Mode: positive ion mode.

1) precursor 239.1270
105.0336 100 C7H5O+
163.0747 74 C10H11O2+ (loss of C3H8O2)
59.0498 31 C3H7O+
91.0542 5 C7H7+
216.0315 5
89.0597 5 C4H9O2+
119.0856 5 C9H11+
103.0755 4 C5H11O2+
Interpretation: Likely formula C13H18O4 ([M+H]+, ion C13H19O4+). Estimated probability 0.99. Elutes at 0.5 min.
Candidates for C13H18O4 [M+H]+, with the chance of each: 2-[2-(2-methoxyethoxy)ethoxy]-1-phenylethanone, COCCOCCOCC(=O)c1ccccc1, p=0.14 | 1-(2-hydroxypropoxy)propan-2-yl benzoate, CC(O)COCC(C)OC(=O)c1ccccc1, p=0.09 | other, p=0.77

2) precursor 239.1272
105.0335 100 C7H5O+
163.0748 92 C10H11O2+ (loss of C3H8O2)
59.0498 47 C3H7O+
103.0756 9 C5H11O2+
149.0229 6
95.0859 6 C7H11+
164.0785 6
113.9638 4
Interpretation: Likely formula C13H18O4 ([M+H]+, ion C13H19O4+). Estimated probability 0.99. Elutes at 0.7 min.
Candidates for C13H18O4 [M+H]+, with the chance of each: 2-[2-(2-methoxyethoxy)ethoxy]-1-phenylethanone, COCCOCCOCC(=O)c1ccccc1, p=0.14 | 1-(2-hydroxypropoxy)propan-2-yl benzoate, CC(O)COCC(C)OC(=O)c1ccccc1, p=0.09 | other, p=0.77

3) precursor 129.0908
69.0704 100 C5H9+ (loss of C2H4O2)
83.0859 76 C6H11+ (loss of CH2O2)
55.0549 62 C4H7+ (loss of C3H6O2)
71.0497 50 C4H7O+ (loss of C3H6O)
111.0805 44 C7H11O+ (loss of H2O)
88.0761 31
73.0651 23 C4H9O+ (loss of C3H4O)
84.0448 21
129.0908 19 C7H13O2+ (precursor)
59.0497 18 C3H7O+ (loss of C4H6O)
111.1170 17
70.9422 15
83.0495 13 C5H7O+ (loss of C2H6O)
101.0598 8 C5H9O2+ (loss of C2H4)
93.0700 7 C7H9+ (loss of 2 H2O)
111.9683 7
84.0813 6
111.0441 6
97.0079 6
78.9975 5
57.0706 5 C4H9+ (loss of C3H4O2)
67.0547 5 C5H7+ (loss of C2H6O2)
Interpretation: Likely formula C7H12O2 ([M+H]+, ion C7H13O2+). Estimated probability 0.92. Elutes at 0.7 min.

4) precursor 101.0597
83.0495 100 C5H7O+ (loss of H2O)
55.0549 89 C4H7+ (loss of CH2O2)
101.0599 88 C5H9O2+ (precursor)
56.9655 52
59.0499 42 C3H7O+ (loss of C2H2O)
85.0288 36 C4H5O2+ (loss of CH4)
74.0604 19
79.0183 18
74.0971 11
57.0705 8 C4H9+ (loss of CO2)
88.0235 7
59.0610 6
84.0448 5
58.0657 5
60.9583 5
53.0391 4 C4H5+ (loss of CH4O2)
60.0447 4
Interpretation: Likely formula C5H8O2 ([M+H]+, ion C5H9O2+). Estimated probability 0.99. Elutes at 0.8 min.
Candidates for C5H8O2 [M+H]+, with the chance of each: Acetylacetone, CC(=O)CC(C)=O, p=0.35 | 4-Oxopentanal, CC(=O)CCC=O, p=0.10 | Glutaraldehyde, O=CCCCC=O, p=0.09 | other, p=0.46

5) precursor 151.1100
73.0653 100 C4H9O+ (loss of C6H6)
89.0601 88
107.0856 48 C8H11+ (loss of C2H4O)
93.0702 43 C7H9+ (loss of C3H6O)
135.1011 37
59.0499 32 C3H7O+ (loss of C7H8)
109.0649 26 C7H9O+ (loss of C3H6)
151.1112 24 C10H15O+ (precursor)
133.1013 21 C10H13+ (loss of H2O)
117.0909 20
105.0702 12 C8H9+ (loss of C2H6O)
91.0547 12 C7H7+ (loss of C3H8O)
81.0704 12 C6H9+ (loss of C4H6O)
109.1014 11 C8H13+ (loss of C2H2O)
132.9587 10
133.0073 10
123.1171 6 C9H15+ (loss of CO)
95.0858 5 C7H11+ (loss of C3H4O)
78.9974 5
Interpretation: Ion formula C10H15O+; adduct and structure open. Estimated probability 0.92. Elutes at 0.8 min.

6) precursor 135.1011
73.0653 100 C4H9O+ (loss of C2H6O2)
89.0600 20 C4H9O2+ (loss of C2H6O)
59.0499 6 C3H7O+ (loss of C3H8O2)
107.0491 5
Interpretation: Ion formula C6H15O3+; adduct and structure open. Estimated probability 1.00. Elutes at 0.9 min.

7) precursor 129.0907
69.0704 100 C5H9+ (loss of C2H4O2)
83.0859 70 C6H11+ (loss of CH2O2)
55.0549 61 C4H7+ (loss of C3H6O2)
71.0497 58 C4H7O+ (loss of C3H6O)
111.0804 51 C7H11O+ (loss of H2O)
88.0759 37
73.0651 22 C4H9O+ (loss of C3H4O)
129.0908 19 C7H13O2+ (precursor)
59.0496 19 C3H7O+ (loss of C4H6O)
111.1169 17
83.0494 17 C5H7O+ (loss of C2H6O)
57.0704 17 C4H9+ (loss of C3H4O2)
78.9973 15
101.0599 13 C5H9O2+ (loss of C2H4)
84.0447 9
70.9422 8
97.0078 7
88.1123 7
111.0439 6
111.9687 6
93.0699 5 C7H9+ (loss of 2 H2O)
112.0759 4
Interpretation: Likely formula C7H12O2 ([M+H]+, ion C7H13O2+). Estimated probability 0.92. Elutes at 0.9 min.

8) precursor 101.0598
83.0496 100 C5H7O+ (loss of H2O)
101.0598 99 C5H9O2+ (precursor)
55.0549 87 C4H7+ (loss of CH2O2)
56.9655 55
59.0498 50 C3H7O+ (loss of C2H2O)
85.0288 30 C4H5O2+ (loss of CH4)
79.0183 25
57.0704 16 C4H9+ (loss of CO2)
88.0233 8
74.0605 8
74.0970 7
53.0391 6 C4H5+ (loss of CH4O2)
60.9582 6
84.0449 5
90.0208 4
84.9602 4
57.0342 4 C3H5O+ (loss of C2H4O)
56.0581 4
Interpretation: Likely formula C5H8O2 ([M+H]+, ion C5H9O2+). Estimated probability 0.98. Elutes at 0.9 min.
Candidates for C5H8O2 [M+H]+, with the chance of each: Acetylacetone, CC(=O)CC(C)=O, p=0.35 | 4-Oxopentanal, CC(=O)CCC=O, p=0.10 | Glutaraldehyde, O=CCCCC=O, p=0.09 | other, p=0.46

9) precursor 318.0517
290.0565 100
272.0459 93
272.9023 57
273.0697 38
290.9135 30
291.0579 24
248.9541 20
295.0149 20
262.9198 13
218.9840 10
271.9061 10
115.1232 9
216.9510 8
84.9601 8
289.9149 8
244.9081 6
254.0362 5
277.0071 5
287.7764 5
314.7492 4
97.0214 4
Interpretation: Not annotated. Elutes at 1.2 min.

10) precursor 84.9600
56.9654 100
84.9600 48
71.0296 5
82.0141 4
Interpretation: Not annotated. Elutes at 1.2 min.

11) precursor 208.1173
104.1071 100 C5H14NO+
208.1176 90 C8H18NO5+ (precursor)
112.0506 71
84.9601 59
162.0759 37 C6H12NO4+ (loss of C2H6O)
164.0916 34 C6H14NO4+ (loss of C2H4O)
88.0761 24 C4H10NO+
125.9862 19
74.0605 19 C3H8NO+
146.0808 19 C6H12NO3+ (loss of C2H6O2)
60.0451 18 C2H6NO+
190.1069 16 C8H16NO4+ (loss of H2O)
69.0339 10 C4H5O+
144.0654 9 C6H10NO3+ (loss of C2H8O2)
163.0275 9
105.1106 8
73.0652 7 C4H9O+
84.0448 7 C4H6NO+
126.0544 6 C6H8NO2+ (loss of C2H10O3)
191.0216 6
Interpretation: Ion formula C8H18NO5+; adduct and structure open. Estimated probability 0.95. Elutes at 1.2 min.

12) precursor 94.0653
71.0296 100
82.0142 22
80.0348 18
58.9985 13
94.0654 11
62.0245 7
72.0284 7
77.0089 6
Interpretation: Unassigned. Elutes at 1.2 min.

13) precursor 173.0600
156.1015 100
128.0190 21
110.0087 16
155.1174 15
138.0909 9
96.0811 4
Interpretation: Unknown. Elutes at 1.2 min.

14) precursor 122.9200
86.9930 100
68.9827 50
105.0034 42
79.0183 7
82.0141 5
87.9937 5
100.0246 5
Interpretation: No confident match or formula. Elutes at 1.2 min.

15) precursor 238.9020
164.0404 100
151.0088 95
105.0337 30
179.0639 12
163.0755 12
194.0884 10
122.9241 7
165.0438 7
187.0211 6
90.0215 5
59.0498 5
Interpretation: Not annotated. Elutes at 1.3 min.

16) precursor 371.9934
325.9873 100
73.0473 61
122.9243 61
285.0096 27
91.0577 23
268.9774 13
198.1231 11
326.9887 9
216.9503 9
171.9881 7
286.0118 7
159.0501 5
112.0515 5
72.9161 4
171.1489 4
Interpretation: Not annotated. Elutes at 1.3 min.

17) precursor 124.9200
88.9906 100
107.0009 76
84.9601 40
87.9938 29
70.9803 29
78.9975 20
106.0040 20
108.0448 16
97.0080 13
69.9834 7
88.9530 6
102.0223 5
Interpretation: No annotation. Elutes at 1.3 min.

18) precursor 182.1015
164.0913 100 C6H14NO4+ (loss of H2O)
182.1019 84 C6H16NO5+ (precursor)
146.0808 32 C6H12NO3+ (loss of 2 H2O)
60.0450 17 C2H6NO+
69.0340 14 C4H5O+
85.0287 5 C4H5O2+ (loss of C2H11NO3)
110.0604 5 C6H8NO+ (loss of H8O4)
Interpretation: Ion formula C6H16NO5+; adduct and structure open. Likely class: Organooxygen compounds. Estimated probability 1.00. Elutes at 1.3 min.

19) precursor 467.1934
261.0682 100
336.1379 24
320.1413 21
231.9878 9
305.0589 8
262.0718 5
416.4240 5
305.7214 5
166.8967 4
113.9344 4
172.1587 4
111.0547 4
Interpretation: No confident match or formula. Elutes at 1.3 min.

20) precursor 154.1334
154.1335 100 C8H16N3+ (precursor)
95.0606 32 C5H7N2+ (loss of C3H9N)
60.0815 9 C3H10N+ (loss of C5H6N2)
96.0448 7
113.9639 4
72.9376 4
135.9449 2
117.9455 2
118.9426 2
90.9478 2
99.9352 2
59.0496 2
Interpretation: Ion formula C8H16N3+; adduct and structure open. May be an in-source fragment. Estimated probability 0.96. Elutes at 1.4 min.

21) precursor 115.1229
115.1229 100 C6H15N2+ (precursor)
58.0658 32 C3H8N+ (loss of C3H7N)
98.0965 14 C6H12N+ (loss of NH3)
113.1074 4
Interpretation: Ion formula C6H15N2+; adduct and structure open. Estimated probability 1.00. Elutes at 1.4 min.

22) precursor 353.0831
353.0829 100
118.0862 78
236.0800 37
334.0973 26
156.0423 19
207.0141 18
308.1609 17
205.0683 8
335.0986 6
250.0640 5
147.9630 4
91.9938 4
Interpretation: Unknown. Elutes at 1.4 min.

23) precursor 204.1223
85.0287 100 C4H5O2+
204.1222 47 C9H18NO4+ (precursor)
60.0814 16 C3H10N+
145.0492 9 C6H9O4+ (loss of C3H9N)
Interpretation: Ion formula C9H18NO4+; adduct and structure open. Estimated probability 1.00. Elutes at 1.4 min.

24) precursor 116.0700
70.0657 100 C4H8N+ (loss of CH2O2)
116.0706 29 C5H10NO2+ (precursor)
58.0658 7 C3H8N+ (loss of C2H2O2)
Interpretation: Ion formula C5H10NO2+; adduct and structure open. Estimated probability 1.00. Elutes at 1.5 min.

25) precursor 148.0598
84.0448 100 C4H6NO+ (loss of CH2O2 + H2O)
130.0497 33 C5H8NO3+ (loss of H2O)
102.0551 26 C4H8NO2+ (loss of CH2O2)
148.0600 8 C5H10NO4+ (precursor)
85.0481 4
Interpretation: Neutral formula C5H9NO4 ([M+H]+); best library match glutamic acid, SMILES NC(CCC(=O)O)C(=O)O. Elutes at 1.6 min.

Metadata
The study covers: Bacteria, Fungi
Instrument: Q Exactive Plus
Material: building material coupon swab
Setting: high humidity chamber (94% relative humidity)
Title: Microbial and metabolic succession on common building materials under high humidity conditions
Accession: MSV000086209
